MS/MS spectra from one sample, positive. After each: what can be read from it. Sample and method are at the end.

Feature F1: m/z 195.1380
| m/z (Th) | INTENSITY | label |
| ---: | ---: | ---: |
| 71.0860 | 100.0 | C5H11+ |
| 79.0544 | 8.3 | C6H7+ |
| 81.0339 | 11.7 | C5H5O+ |
| 84.9600 | 23.5 |  |
| 89.0600 | 12.6 |  |
| 95.0498 | 12.5 | C6H7O+ |
| 97.0653 | 6.2 | C6H9O+ (loss of C6H10O) |
| 99.0808 | 52.9 | C6H11O+ (loss of C6H8O) |
| 102.9707 | 6.9 |  |
| 123.9455 | 12.5 |  |
| 136.0474 | 6.5 |  |
| 137.0967 | 6.2 | C9H13O+ (loss of C3H6O) |
| 149.9609 | 13.9 |  |
| 163.0387 | 19.6 |  |
| 167.9717 | 15.5 |  |
| 177.1638 | 12.9 |  |
| 181.0690 | 6.2 |  |
| 195.1380 | 19.9 | C12H19O2+ (precursor) |
Identity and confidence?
Ion formula C12H19O2+; adduct and structure open. Estimated probability 0.99. Retention time: 1023 s.

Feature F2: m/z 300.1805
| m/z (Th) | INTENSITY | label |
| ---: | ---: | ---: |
| 64.9947 | 35.0 |  |
| 71.0860 | 2.3 |  |
| 83.0857 | 4.1 | C6H11+ |
| 107.0859 | 4.7 | C8H11+ |
| 125.0962 | 13.7 | C8H13O+ |
| 141.0546 | 2.9 |  |
| 145.1014 | 3.2 |  |
| 149.0598 | 11.4 | C9H9O2+ |
| 159.1167 | 7.7 | C12H15+ |
| 163.0755 | 5.0 | C10H11O2+ |
| 163.1114 | 5.4 | C11H15O+ |
| 177.1273 | 11.0 | C12H17O+ |
| 187.1113 | 5.5 | C13H15O+ |
| 205.1223 | 100.0 | C13H17O2+ (loss of C2H9NO3) |
| 206.1257 | 12.1 |  |
| 223.1327 | 45.7 | C13H19O3+ (loss of C2H7NO2) |
| 224.1362 | 3.5 |  |
| 291.1117 | 4.3 |  |
Best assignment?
Ion C15H26NO5+, likely [M+NH4]+ of C15H22O5; structure open. Estimated probability 0.98. Retention time: 1024 s.

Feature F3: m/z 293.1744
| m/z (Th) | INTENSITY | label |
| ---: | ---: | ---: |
| 83.0495 | 6.5 | C5H7O+ |
| 95.0493 | 7.5 | C6H7O+ |
| 107.0855 | 6.1 | C8H11+ |
| 111.0442 | 15.3 | C6H7O2+ |
| 121.1008 | 6.0 | C9H13+ |
| 131.0852 | 5.8 | C10H11+ |
| 145.1010 | 5.6 | C11H13+ |
| 147.1167 | 6.3 | C11H15+ |
| 149.0961 | 100.0 | C10H13O+ |
| 150.0992 | 7.9 |  |
| 157.1008 | 9.6 | C12H13+ |
| 173.1322 | 6.3 | C13H17+ |
| 175.1119 | 7.6 | C12H15O+ |
| 187.1478 | 6.0 | C14H19+ |
| 197.1325 | 15.6 | C15H17+ (loss of C2H8O4) |
| 215.1433 | 54.9 | C15H19O+ (loss of C2H6O3) |
| 216.1471 | 5.6 |  |
| 233.1543 | 6.4 | C15H21O2+ (loss of C2H4O2) |
Which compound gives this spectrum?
Ion formula C17H25O4+; adduct and structure open. Estimated probability 0.99. Retention time: 1028 s.

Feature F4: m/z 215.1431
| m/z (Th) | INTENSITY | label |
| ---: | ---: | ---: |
| 67.0548 | 5.5 | C5H7+ |
| 81.0703 | 7.7 | C6H9+ |
| 85.0651 | 5.5 | C5H9O+ |
| 95.0494 | 6.1 | C6H7O+ |
| 95.0859 | 8.1 | C7H11+ |
| 119.0859 | 5.6 | C9H11+ (loss of C6H8O) |
| 127.1120 | 3.4 | C8H15O+ (loss of C7H4) |
| 145.1010 | 6.1 | C11H13+ (loss of C4H6O) |
| 147.1170 | 5.8 | C11H15+ (loss of C4H4O) |
| 157.1009 | 4.2 | C12H13+ (loss of C3H6O) |
| 159.0801 | 5.3 | C11H11O+ (loss of C4H8) |
| 165.1273 | 3.2 | C11H17O+ (loss of C4H2) |
| 173.0961 | 4.1 | C12H13O+ (loss of C3H6) |
| 173.1324 | 4.1 | C13H17+ (loss of C2H2O) |
| 182.1091 | 3.6 | C14H14+• |
| 187.1480 | 7.1 | C14H19+ (loss of CO) |
| 197.1327 | 16.6 | C15H17+ (loss of H2O) |
| 215.1432 | 100.0 | C15H19O+ (precursor) |
What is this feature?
Ion formula C15H19O+; adduct and structure open. Estimated probability 1.00. Retention time: 1029 s.

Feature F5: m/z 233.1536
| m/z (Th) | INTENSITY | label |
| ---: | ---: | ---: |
| 76.9258 | 4.7 |  |
| 84.9594 | 4.9 |  |
| 99.9029 | 4.3 |  |
| 121.0647 | 4.4 | C8H9O+ |
| 137.0965 | 6.4 | C9H13O+ (loss of C6H8O) |
| 145.1013 | 5.3 | C11H13+ (loss of C4H8O2) |
| 149.0957 | 22.9 | C10H13O+ (loss of C5H8O) |
| 173.1325 | 8.9 | C13H17+ (loss of C2H4O2) |
| 174.1287 | 4.2 |  |
| 175.1114 | 5.1 | C12H15O+ (loss of C3H6O) |
| 191.1431 | 6.9 | C13H19O+ (loss of C2H2O) |
| 215.1426 | 17.0 | C15H19O+ (loss of H2O) |
| 233.1536 | 100.0 | C15H21O2+ (precursor) |
Best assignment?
Ion formula C15H21O2+; adduct and structure open. Estimated probability 1.00. Retention time: 1032 s.

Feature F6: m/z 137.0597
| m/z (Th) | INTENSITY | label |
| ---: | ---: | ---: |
| 55.0185 | 7.8 | C3H3O+ (loss of C5H6O) |
| 57.0339 | 3.1 |  |
| 60.9383 | 3.1 |  |
| 67.0547 | 21.9 | C5H7+ (loss of C3H2O2) |
| 69.0338 | 4.6 | C4H5O+ (loss of C4H4O) |
| 69.0703 | 7.0 |  |
| 79.0546 | 19.5 | C6H7+ (loss of C2H2O2) |
| 81.0337 | 7.9 | C5H5O+ (loss of C3H4O) |
| 81.0702 | 100.0 | C6H9+ (loss of C2O2) |
| 91.0547 | 7.9 | C7H7+ (loss of CH2O2) |
| 93.0700 | 6.0 | C7H9+ (loss of CO2) |
| 95.0491 | 6.9 | C6H7O+ (loss of C2H2O) |
| 95.0858 | 27.0 |  |
| 106.9435 | 5.6 |  |
| 109.0650 | 78.3 | C7H9O+ (loss of CO) |
| 109.1013 | 7.3 |  |
| 119.0189 | 3.0 |  |
| 137.0597 | 15.0 | C8H9O2+ (precursor) |
Annotation?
Ion formula C8H9O2+; adduct and structure open. Estimated probability 1.00. Retention time: 1033 s.

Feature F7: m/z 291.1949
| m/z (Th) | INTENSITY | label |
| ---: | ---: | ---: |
| 91.0545 | 21.9 | C7H7+ |
| 93.0701 | 23.9 | C7H9+ |
| 101.0600 | 43.7 | C5H9O2+ |
| 105.0704 | 26.2 | C8H9+ |
| 111.0442 | 22.3 | C6H7O2+ |
| 119.0854 | 21.2 | C9H11+ |
| 129.0548 | 29.9 | C6H9O3+ |
| 131.0853 | 19.0 | C10H11+ |
| 133.1010 | 22.6 | C10H13+ |
| 145.1010 | 19.4 | C11H13+ |
| 147.0652 | 17.9 |  |
| 147.1168 | 100.0 | C11H15+ |
| 159.1168 | 51.1 | C12H15+ |
| 171.1167 | 22.4 | C13H15+ |
| 227.1791 | 32.4 | C17H23+ (loss of CH2O2 + H2O) |
| 255.1737 | 24.7 |  |
| 273.1843 | 79.0 |  |
| 291.1951 | 79.9 | C18H27O3+ (precursor) |
Best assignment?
Ion formula C18H27O3+; adduct and structure open. Estimated probability 1.00. Retention time: 1036 s.

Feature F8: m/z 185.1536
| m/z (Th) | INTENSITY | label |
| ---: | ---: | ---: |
| 55.0548 | 23.0 | C4H7+ |
| 69.0704 | 62.0 | C5H9+ |
| 81.0702 | 26.4 | C6H9+ |
| 83.0859 | 71.3 | C6H11+ |
| 93.0700 | 34.1 | C7H9+ (loss of C4H12O2) |
| 97.0653 | 24.4 | C6H9O+ (loss of C5H12O) |
| 97.1015 | 22.7 | C7H13+ (loss of C4H8O2) |
| 107.0857 | 28.2 | C8H11+ (loss of C3H10O2) |
| 111.0806 | 27.9 | C7H11O+ (loss of C4H10O) |
| 114.9564 | 49.7 |  |
| 115.9642 | 32.9 |  |
| 116.9721 | 41.9 |  |
| 117.9799 | 95.2 |  |
| 121.1015 | 27.0 | C9H13+ (loss of C2H8O2) |
| 132.9668 | 58.5 |  |
| 149.1326 | 100.0 | C11H17+ (loss of 2 H2O) |
| 161.9696 | 47.5 |  |
| 167.1431 | 39.1 | C11H19O+ (loss of H2O) |
What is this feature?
Ion C11H21O2+, likely [M+H]+ of C11H20O2; structure open. Estimated probability 0.93. Retention time: 1039 s.

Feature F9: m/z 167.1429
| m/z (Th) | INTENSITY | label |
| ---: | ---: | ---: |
| 55.0548 | 17.7 | C4H7+ |
| 57.0340 | 11.5 | C3H5O+ |
| 69.0703 | 38.1 | C5H9+ (loss of C6H10O) |
| 81.0704 | 28.2 | C6H9+ (loss of C5H10O) |
| 83.0859 | 48.6 | C6H11+ (loss of C5H8O) |
| 84.9601 | 27.3 |  |
| 93.0701 | 32.1 | C7H9+ (loss of C4H10O) |
| 95.0857 | 15.0 | C7H11+ (loss of C4H8O) |
| 97.0650 | 19.3 | C6H9O+ (loss of C5H10) |
| 104.9483 | 31.2 |  |
| 106.9638 | 35.1 |  |
| 107.0856 | 34.4 | C8H11+ (loss of C3H8O) |
| 109.1013 | 21.4 | C8H13+ (loss of C3H6O) |
| 111.0807 | 16.7 | C7H11O+ (loss of C4H8) |
| 121.1012 | 18.3 | C9H13+ (loss of C2H6O) |
| 122.9585 | 13.3 |  |
| 149.1325 | 96.1 | C11H17+ (loss of H2O) |
| 167.1430 | 100.0 | C11H19O+ (precursor) |
What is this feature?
Ion formula C11H19O+; adduct and structure open. Estimated probability 1.00. Possibly an in-source product of F8. Retention time: 1040 s.

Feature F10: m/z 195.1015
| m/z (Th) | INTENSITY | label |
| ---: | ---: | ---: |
| 57.0705 | 66.1 | C4H9+ |
| 71.0859 | 3.1 | C5H11+ |
| 81.0338 | 5.3 | C5H5O+ |
| 84.9598 | 7.9 |  |
| 89.0599 | 3.4 |  |
| 95.0857 | 4.3 | C7H11+ |
| 99.0805 | 3.1 | C6H11O+ (loss of C5H4O2) |
| 107.0492 | 6.7 | C7H7O+ (loss of C4H8O2) |
| 111.0441 | 3.7 | C6H7O2+ (loss of C5H8O) |
| 121.0646 | 3.4 | C8H9O+ (loss of C3H6O2) |
| 135.0438 | 7.7 | C8H7O2+ (loss of C3H8O) |
| 139.0388 | 19.6 | C7H7O3+ (loss of C4H8) |
| 149.0598 | 4.1 | C9H9O2+ (loss of C2H6O) |
| 149.9608 | 3.7 |  |
| 163.0389 | 5.7 |  |
| 167.9717 | 4.5 |  |
| 177.1632 | 7.2 |  |
| 195.1017 | 100.0 | C11H15O3+ (precursor) |
Which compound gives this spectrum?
Ion C11H15O3+, likely [M+H]+ of C11H14O3; structure open. Estimated probability 0.96. Retention time: 1042 s.

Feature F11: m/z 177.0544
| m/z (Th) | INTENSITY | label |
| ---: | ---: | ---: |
| 84.9601 | 14.7 |  |
| 88.0219 | 29.4 |  |
| 102.9703 | 4.6 |  |
| 107.0492 | 44.8 | C7H7O+ (loss of C3H2O2) |
| 114.9566 | 4.6 |  |
| 116.9517 | 9.5 |  |
| 116.9720 | 6.4 |  |
| 117.9800 | 5.5 |  |
| 118.9673 | 7.7 |  |
| 119.9753 | 15.9 |  |
| 121.0650 | 10.4 | C8H9O+ (loss of C2O2) |
| 121.1012 | 4.5 |  |
| 134.9621 | 10.0 |  |
| 149.0233 | 61.0 | C8H5O3+ (loss of C2H4) |
| 149.0596 | 100.0 | C9H9O2+ (loss of CO) |
| 150.0625 | 4.6 |  |
| 163.9645 | 6.3 |  |
| 177.0544 | 79.0 | C10H9O3+ (precursor) |
What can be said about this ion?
Ion formula C10H9O3+; adduct and structure open. Estimated probability 0.99. Retention time: 1043 s.

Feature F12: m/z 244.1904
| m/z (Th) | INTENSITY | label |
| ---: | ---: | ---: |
| 67.0547 | 1.3 |  |
| 81.0702 | 3.8 |  |
| 83.0859 | 2.2 |  |
| 95.0858 | 2.7 |  |
| 97.1014 | 2.0 |  |
| 107.0857 | 2.4 |  |
| 121.1013 | 2.0 |  |
| 124.1125 | 1.3 |  |
| 163.1480 | 9.1 | C12H19+ (loss of CH7NO3) |
| 173.1324 | 2.4 |  |
| 180.1746 | 14.6 | C12H22N+ (loss of CH2O2 + H2O) |
| 181.1583 | 4.4 | C12H21O+ (loss of CH5NO2) |
| 198.1852 | 4.6 | C12H24NO+ (loss of CH2O2) |
| 208.1693 | 2.0 |  |
| 212.1646 | 3.6 |  |
| 226.1800 | 100.0 | C13H24NO2+ (loss of H2O) |
| 227.1638 | 1.7 |  |
| 227.1835 | 11.0 |  |
Best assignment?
Ion C13H26NO3+, likely [M+H]+ of C13H25NO3; structure open. Likely class: Fatty Acyls. Estimated probability 0.97. Retention time: 1045 s.
Possible structures for C13H25NO3 [M+H]+ (probability): 13-amino-13-oxotridecanoic acid, NC(=O)CCCCCCCCCCCC(=O)O (in silico), p=21% | not listed, p=79%

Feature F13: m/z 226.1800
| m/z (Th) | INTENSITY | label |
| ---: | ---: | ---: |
| 67.0547 | 5.9 | C5H7+ |
| 69.0704 | 4.3 | C5H9+ |
| 81.0702 | 15.2 | C6H9+ |
| 83.0859 | 14.8 | C6H11+ |
| 93.0702 | 4.8 | C7H9+ |
| 95.0857 | 12.9 | C7H11+ |
| 97.0651 | 4.4 | C6H9O+ |
| 97.1014 | 11.1 | C7H13+ |
| 107.0857 | 9.7 | C8H11+ |
| 111.0806 | 5.6 | C7H11O+ |
| 121.1012 | 7.3 | C9H13+ |
| 163.1480 | 26.4 | C12H19+ (loss of CH5NO2) |
| 173.1326 | 5.2 | C13H17+ (loss of 2 H2O + NH3) |
| 180.1745 | 45.4 | C12H22N+ (loss of CH2O2) |
| 181.1585 | 10.1 | C12H21O+ (loss of CH3NO) |
| 181.1777 | 5.3 |  |
| 198.1852 | 10.8 | C12H24NO+ (loss of CO) |
| 226.1800 | 100.0 | C13H24NO2+ (precursor) |
Best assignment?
Ion formula C13H24NO2+; adduct and structure open. Estimated probability 1.00. Retention time: 1046 s.

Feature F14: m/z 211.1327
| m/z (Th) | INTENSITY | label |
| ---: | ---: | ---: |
| 55.0549 | 31.2 | C4H7+ |
| 67.0548 | 35.6 | C5H7+ |
| 69.0704 | 34.6 | C5H9+ |
| 71.0860 | 78.1 | C5H11+ |
| 81.0703 | 68.1 | C6H9+ |
| 83.0859 | 47.4 | C6H11+ |
| 93.0702 | 23.1 | C7H9+ |
| 95.0494 | 17.7 | C6H7O+ |
| 95.0858 | 100.0 | C7H11+ |
| 97.0650 | 14.9 | C6H9O+ |
| 97.1012 | 34.4 | C7H13+ |
| 99.0807 | 90.9 | C6H11O+ |
| 109.1015 | 67.4 | C8H13+ |
| 119.0854 | 28.2 | C9H11+ (loss of C3H8O3) |
| 133.1011 | 35.6 | C10H13+ (loss of C2H6O3) |
| 147.1167 | 25.2 | C11H15+ (loss of CH2O2 + H2O) |
| 175.1482 | 57.6 |  |
| 193.1595 | 22.3 |  |
What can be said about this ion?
Ion formula C12H19O3+; adduct and structure open. Estimated probability 1.00. Retention time: 1050 s.

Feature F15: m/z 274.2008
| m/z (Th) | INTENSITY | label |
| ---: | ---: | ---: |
| 67.0548 | 21.1 | C5H7+ |
| 69.0340 | 29.4 | C4H5O+ |
| 69.0703 | 13.6 | C5H9+ |
| 71.0861 | 23.0 | C5H11+ |
| 81.0337 | 37.9 | C5H5O+ |
| 83.0861 | 15.9 | C6H11+ |
| 93.0703 | 11.6 | C7H9+ |
| 95.0494 | 11.8 | C6H7O+ |
| 95.0858 | 100.0 | C7H11+ |
| 97.0286 | 45.8 | C5H5O2+ |
| 99.0806 | 27.4 | C6H11O+ |
| 111.0445 | 10.6 | C6H7O2+ |
| 113.0962 | 40.9 | C7H13O+ |
| 123.0444 | 17.6 | C7H7O2+ |
| 139.1123 | 15.5 | C9H15O+ |
| 163.1119 | 15.5 | C11H15O+ |
| 181.1221 | 97.3 | C11H17O2+ (loss of C3H11NO2) |
| 242.1762 | 13.5 | C13H24NO3+ (loss of CH4O) |
What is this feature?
Ion C14H28NO4+, likely [M+NH4]+ of C14H24O4; structure open. Estimated probability 0.81. Retention time: 1051 s.

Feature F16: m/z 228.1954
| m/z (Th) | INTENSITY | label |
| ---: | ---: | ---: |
| 67.0547 | 19.9 | C5H7+ |
| 69.0704 | 16.2 | C5H9+ |
| 81.0703 | 39.9 | C6H9+ |
| 83.0859 | 46.3 | C6H11+ |
| 93.0701 | 12.1 | C7H9+ |
| 95.0858 | 97.9 | C7H11+ |
| 97.1015 | 41.9 | C7H13+ |
| 109.1014 | 68.7 | C8H13+ |
| 111.0807 | 14.0 | C7H11O+ |
| 119.0856 | 19.6 | C9H11+ |
| 133.1012 | 23.9 | C10H13+ (loss of C3H13NO2) |
| 137.0958 | 11.7 |  |
| 147.1168 | 12.2 | C11H15+ (loss of C2H11NO2) |
| 151.1480 | 16.1 | C11H19+ (loss of C2H7NO2) |
| 175.1481 | 100.0 | C13H19+ (loss of 2 H2O + NH3) |
| 193.1589 | 50.4 | C13H21O+ (loss of H2O + NH3) |
| 211.1696 | 20.2 | C13H23O2+ (loss of NH3) |
| 228.1954 | 27.1 | C13H26NO2+ (precursor) |
Best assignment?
Ion formula C13H26NO2+; adduct and structure open. Likely class: Fatty Acyls. Estimated probability 1.00. Retention time: 1053 s.

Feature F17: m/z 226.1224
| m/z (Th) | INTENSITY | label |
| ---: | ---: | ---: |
| 58.0292 | 1.4 |  |
| 67.0547 | 1.2 |  |
| 69.0704 | 1.1 |  |
| 84.9600 | 1.1 |  |
| 91.0545 | 100.0 | C7H7+ |
| 92.0577 | 4.7 |  |
| 95.0493 | 1.4 |  |
| 95.0858 | 3.9 |  |
| 113.0960 | 2.6 |  |
| 133.1003 | 1.0 |  |
| 148.0757 | 10.4 | C9H10NO+ (loss of C6H6) |
| 181.1011 | 9.6 | C14H13+ (loss of CH3NO) |
| 182.1046 | 1.2 |  |
| 226.1225 | 29.1 | C15H16NO+ (precursor) |
Which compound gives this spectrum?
Ion C15H16NO+, likely [M+H]+ of C15H15NO; structure open. Estimated probability 0.99. Retention time: 1054 s.
Possible structures for C15H15NO [M+H]+ (probability): N,N-dibenzylformamide, O=CN(Cc1ccccc1)Cc1ccccc1, p=35% | N-Benzyl-2-phenylacetamide, O=C(Cc1ccccc1)NCc1ccccc1, p=12% | not listed, p=53%

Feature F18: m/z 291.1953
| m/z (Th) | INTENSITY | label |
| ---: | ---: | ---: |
| 57.0706 | 7.7 | C4H9+ |
| 93.0700 | 6.9 | C7H9+ |
| 95.0856 | 11.3 | C7H11+ |
| 109.1014 | 7.8 | C8H13+ |
| 111.0805 | 29.8 | C7H11O+ |
| 133.1008 | 9.0 | C10H13+ |
| 135.0806 | 8.8 | C9H11O+ |
| 151.0753 | 81.2 | C9H11O2+ |
| 179.1062 | 7.3 | C11H15O2+ |
| 189.1275 | 26.5 | C13H17O+ |
| 197.1162 | 23.9 |  |
| 207.1380 | 73.9 | C13H19O2+ (loss of C5H8O) |
| 208.1414 | 9.9 |  |
| 208.8831 | 9.1 |  |
| 233.1534 | 51.1 | C15H21O2+ (loss of C3H6O) |
| 234.1574 | 8.0 |  |
| 273.1854 | 21.0 | C18H25O2+ (loss of H2O) |
| 291.1953 | 100.0 | C18H27O3+ (precursor) |
What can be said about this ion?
Ion formula C18H27O3+; adduct and structure open. Estimated probability 0.99. Retention time: 1058 s.

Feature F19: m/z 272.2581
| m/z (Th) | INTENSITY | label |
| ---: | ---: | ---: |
| 57.0704 | 1.9 |  |
| 71.0858 | 2.5 |  |
| 81.0698 | 1.5 |  |
| 86.0602 | 2.5 |  |
| 95.0851 | 1.3 |  |
| 100.0758 | 5.0 | C5H10NO+ |
| 123.0806 | 1.5 |  |
| 173.1325 | 1.1 |  |
| 254.2475 | 100.0 | C16H32NO+ (loss of H2O) |
| 255.1746 | 2.2 |  |
| 255.2512 | 11.5 |  |
| 272.2580 | 52.3 | C16H34NO2+ (precursor) |
What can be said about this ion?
Ion C16H34NO2+, likely [M+H]+ of C16H33NO2; structure open. Estimated probability 0.81. Retention time: 1060 s.
Possible structures for C16H33NO2 [M+H]+ (probability): CCCCCCCCCCCCN1CCOC(O)C1 (in silico), p=11% | not listed, p=89%

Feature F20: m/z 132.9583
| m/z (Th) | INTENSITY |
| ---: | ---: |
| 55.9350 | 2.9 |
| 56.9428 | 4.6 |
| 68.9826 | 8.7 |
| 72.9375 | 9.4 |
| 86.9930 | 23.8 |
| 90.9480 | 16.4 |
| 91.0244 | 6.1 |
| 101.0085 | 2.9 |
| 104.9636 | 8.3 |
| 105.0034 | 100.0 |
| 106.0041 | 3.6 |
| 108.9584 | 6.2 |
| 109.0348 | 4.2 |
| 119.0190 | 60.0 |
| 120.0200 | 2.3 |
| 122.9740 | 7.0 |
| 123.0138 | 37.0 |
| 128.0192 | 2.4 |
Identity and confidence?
Not annotated. Retention time: 1062 s.

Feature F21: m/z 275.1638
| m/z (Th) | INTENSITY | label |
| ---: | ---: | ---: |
| 57.0705 | 1.8 |  |
| 69.0339 | 2.2 |  |
| 70.0656 | 1.9 |  |
| 71.0861 | 2.0 |  |
| 81.0339 | 1.8 |  |
| 88.0760 | 4.9 |  |
| 95.0494 | 1.7 |  |
| 95.0856 | 4.2 | C7H11+ |
| 99.0804 | 1.9 |  |
| 102.0918 | 1.5 |  |
| 106.0864 | 4.9 |  |
| 159.0801 | 2.2 |  |
| 181.1224 | 3.4 |  |
| 197.1326 | 4.7 | C15H17+ (loss of C2H6O3) |
| 215.1430 | 100.0 | C15H19O+ (loss of C2H4O2) |
| 216.1464 | 12.4 |  |
| 256.2633 | 7.1 |  |
| 275.1637 | 10.2 | C17H23O3+ (precursor) |
Which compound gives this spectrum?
Ion C17H23O3+, likely [M+H]+ of C17H22O3; structure open. Estimated probability 0.92. Retention time: 1062 s.

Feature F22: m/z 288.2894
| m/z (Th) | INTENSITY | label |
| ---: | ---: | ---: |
| 57.0706 | 2.2 | C4H9+ |
| 68.0720 | 0.9 |  |
| 69.0702 | 1.4 | C5H9+ |
| 71.0860 | 2.5 | C5H11+ |
| 85.1013 | 1.4 | C6H13+ |
| 88.0761 | 2.9 |  |
| 97.0651 | 1.0 | C6H9O+ |
| 106.0866 | 14.1 |  |
| 130.8347 | 0.9 |  |
| 138.8329 | 0.9 |  |
| 225.2597 | 2.1 |  |
| 226.2169 | 1.6 | C14H28NO+ (loss of C3H10O) |
| 229.1802 | 2.1 |  |
| 235.1703 | 2.1 |  |
| 253.1802 | 2.6 |  |
| 288.2898 | 100.0 | C17H38NO2+ (precursor) |
What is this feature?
Ion formula C17H38NO2+; adduct and structure open. Estimated probability 0.99. Retention time: 1067 s.

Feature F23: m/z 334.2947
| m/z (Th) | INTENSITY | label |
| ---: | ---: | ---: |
| 58.0656 | 1.5 | C3H8N+ |
| 69.0704 | 0.5 | C5H9+ |
| 74.0604 | 1.3 | C3H8NO+ |
| 86.0603 | 1.7 | C4H8NO+ |
| 88.0759 | 1.2 | C4H10NO+ |
| 104.0706 | 1.4 | C4H10NO2+ |
| 118.0864 | 0.6 | C5H12NO2+ |
| 166.1074 | 3.3 | C6H16NO4+ |
| 242.2476 | 10.8 | C15H32NO+ (loss of C3H8O3) |
| 243.2512 | 1.2 |  |
| 286.2733 | 3.7 |  |
| 316.2853 | 1.0 | C18H38NO3+ (loss of H2O) |
| 334.2951 | 100.0 | C18H40NO4+ (precursor) |
Best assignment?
Ion C18H40NO4+, likely [M+H]+ of C18H39NO4; structure open. Likely class: Organonitrogen compounds. Estimated probability 0.93. Retention time: 1073 s.
Possible structures for C18H39NO4 [M+H]+ (probability): CCCCCCCCCCCC[N+]([O-])(CCO)CCOCCO (in silico), p=12% | 3-[2,3-dihydroxypropyl(dodecyl)amino]propane-1,2-diol, CCCCCCCCCCCCN(CC(O)CO)CC(O)CO, p=11% | not listed, p=77%

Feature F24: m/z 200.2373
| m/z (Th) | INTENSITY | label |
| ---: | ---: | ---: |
| 54.9865 | 1.9 |  |
| 55.0548 | 3.3 | C4H7+ |
| 57.0704 | 6.4 | C4H9+ |
| 69.0704 | 14.2 | C5H9+ |
| 71.0860 | 5.6 | C5H11+ |
| 84.9598 | 3.8 |  |
| 85.1017 | 5.5 | C6H13+ |
| 106.0654 | 4.4 |  |
| 111.1168 | 7.8 |  |
| 114.0478 | 2.0 |  |
| 130.9784 | 2.3 |  |
| 134.0266 | 1.8 |  |
| 171.1810 | 1.9 |  |
| 176.9846 | 2.2 |  |
| 191.8511 | 1.9 |  |
| 200.2373 | 100.0 | C13H30N+ (precursor) |
Annotation?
Ion formula C13H30N+; adduct and structure open. Likely class: Organonitrogen compounds. Estimated probability 1.00. Retention time: 1075 s.

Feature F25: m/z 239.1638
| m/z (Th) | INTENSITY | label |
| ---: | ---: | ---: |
| 67.0547 | 7.7 | C5H7+ |
| 71.0860 | 97.8 | C5H11+ |
| 79.0545 | 9.1 | C6H7+ |
| 81.0701 | 14.6 | C6H9+ |
| 91.0545 | 13.2 | C7H7+ |
| 95.0856 | 17.9 | C7H11+ |
| 97.0652 | 7.2 | C6H9O+ |
| 99.0807 | 100.0 | C6H11O+ |
| 105.0699 | 12.4 | C8H9+ |
| 109.0652 | 20.6 | C7H9O+ |
| 119.0856 | 14.5 | C9H11+ |
| 123.0804 | 11.1 | C8H11O+ |
| 133.0647 | 10.4 |  |
| 141.0908 | 40.4 | C8H13O2+ (loss of C6H10O) |
| 165.1274 | 19.6 | C11H17O+ (loss of C3H6O2) |
| 179.1429 | 27.2 | C12H19O+ (loss of C2H4O2) |
| 207.1375 | 23.7 | C13H19O2+ (loss of CH4O) |
| 221.1536 | 7.4 | C14H21O2+ (loss of H2O) |
Best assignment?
Ion formula C14H23O3+; adduct and structure open. Estimated probability 0.98. Retention time: 1076 s.

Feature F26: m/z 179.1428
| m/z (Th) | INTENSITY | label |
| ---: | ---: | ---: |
| 55.0550 | 6.7 | C4H7+ |
| 67.0548 | 6.5 | C5H7+ |
| 69.0703 | 3.3 | C5H9+ |
| 71.0860 | 23.9 | C5H11+ |
| 79.0545 | 6.5 | C6H7+ |
| 81.0702 | 13.4 | C6H9+ (loss of C6H10O) |
| 88.0219 | 7.1 |  |
| 91.0544 | 5.1 | C7H7+ (loss of C5H12O) |
| 95.0493 | 3.1 | C6H7O+ (loss of C6H12) |
| 95.0856 | 12.3 | C7H11+ (loss of C5H8O) |
| 99.0807 | 21.2 | C6H11O+ (loss of C6H8) |
| 105.0698 | 6.9 | C8H9+ (loss of C4H10O) |
| 109.0650 | 12.6 | C7H9O+ (loss of C5H10) |
| 119.0855 | 5.6 | C9H11+ (loss of C3H8O) |
| 123.0805 | 6.5 | C8H11O+ (loss of C4H8) |
| 137.0595 | 8.1 |  |
| 161.1322 | 3.0 | C12H17+ (loss of H2O) |
| 179.1428 | 100.0 | C12H19O+ (precursor) |
Best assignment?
Ion formula C12H19O+; adduct and structure open. Estimated probability 0.98. Retention time: 1079 s.

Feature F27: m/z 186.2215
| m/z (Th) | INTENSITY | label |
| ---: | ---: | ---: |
| 57.0705 | 51.5 | C4H9+ |
| 67.0547 | 8.6 |  |
| 69.0702 | 4.3 | C5H9+ |
| 71.0860 | 37.0 | C5H11+ |
| 81.0702 | 3.9 |  |
| 83.0857 | 4.4 | C6H11+ |
| 85.1015 | 20.9 | C6H13+ |
| 88.0219 | 16.1 |  |
| 109.1013 | 3.7 |  |
| 116.9519 | 6.2 |  |
| 117.9597 | 4.8 |  |
| 118.9672 | 7.9 |  |
| 119.9754 | 11.8 |  |
| 123.1164 | 3.3 |  |
| 134.9621 | 6.4 |  |
| 163.9648 | 7.6 |  |
| 168.1381 | 16.6 |  |
| 186.2216 | 100.0 | C12H28N+ (precursor) |
What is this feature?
Ion formula C12H28N+; adduct and structure open. Likely class: Organonitrogen compounds. Estimated probability 1.00. Retention time: 1079 s.

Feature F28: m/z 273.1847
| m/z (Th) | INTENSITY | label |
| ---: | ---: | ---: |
| 79.0546 | 7.7 | C6H7+ |
| 81.0702 | 10.6 | C6H9+ |
| 93.0701 | 10.4 | C7H9+ |
| 95.0859 | 14.3 | C7H11+ |
| 107.0858 | 9.0 | C8H11+ |
| 117.0699 | 21.6 | C9H9+ |
| 119.0856 | 10.0 | C9H11+ |
| 129.0700 | 10.8 | C10H9+ |
| 131.0857 | 23.0 | C10H11+ |
| 145.1014 | 34.7 | C11H13+ |
| 157.1014 | 10.3 | C12H13+ |
| 159.1170 | 20.4 | C12H15+ |
| 171.1168 | 11.3 | C13H15+ |
| 173.1323 | 8.7 | C13H17+ |
| 181.1010 | 8.1 |  |
| 237.1645 | 9.9 | C18H21+ (loss of 2 H2O) |
| 255.1746 | 12.5 | C18H23O+ (loss of H2O) |
| 273.1849 | 100.0 | C18H25O2+ (precursor) |
Which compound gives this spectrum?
Ion formula C18H25O2+; adduct and structure open. Estimated probability 1.00. Retention time: 1082 s.

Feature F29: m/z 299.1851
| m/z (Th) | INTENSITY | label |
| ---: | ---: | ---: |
| 81.0702 | 3.7 |  |
| 91.0546 | 4.7 | C7H7+ |
| 105.0699 | 3.0 |  |
| 107.0854 | 9.2 | C8H11+ |
| 111.0444 | 6.4 | C6H7O2+ |
| 119.0858 | 3.8 |  |
| 125.0597 | 4.6 | C7H9O2+ |
| 137.0597 | 57.0 | C8H9O2+ |
| 163.1113 | 3.2 |  |
| 185.1328 | 4.7 | C14H17+ |
| 203.1430 | 10.5 | C14H19O+ (loss of C2H8O4) |
| 213.1269 | 9.7 | C15H17O+ (loss of CH10O4) |
| 221.1538 | 8.2 | C14H21O2+ (loss of C2H6O3) |
| 231.1374 | 5.9 | C15H19O2+ (loss of CH8O3) |
| 249.1484 | 62.0 | C15H21O3+ (loss of CH6O2) |
| 250.1518 | 5.5 |  |
| 267.1590 | 100.0 | C15H23O4+ (loss of CH4O) |
| 268.1613 | 12.6 |  |
Which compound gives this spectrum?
Ion C16H27O5+, likely [M+H]+ of C16H26O5; structure open. Estimated probability 0.95. Retention time: 1084 s.
Possible structures for C16H26O5 [M+H]+ (probability): 9-(2-methoxy-3,4-dimethyl-5-oxofuran-2-yl)nonanoic acid, COC1(CCCCCCCCC(=O)O)OC(=O)C(C)=C1C (in silico), p=13% | not listed, p=87%

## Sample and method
Organism: Pavona decussata
Instrument: ThermoTM Q-ExactiveTM mass spectrometer
Preparation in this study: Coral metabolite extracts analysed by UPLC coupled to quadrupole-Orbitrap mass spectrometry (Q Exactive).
Sample: material: coral
Study: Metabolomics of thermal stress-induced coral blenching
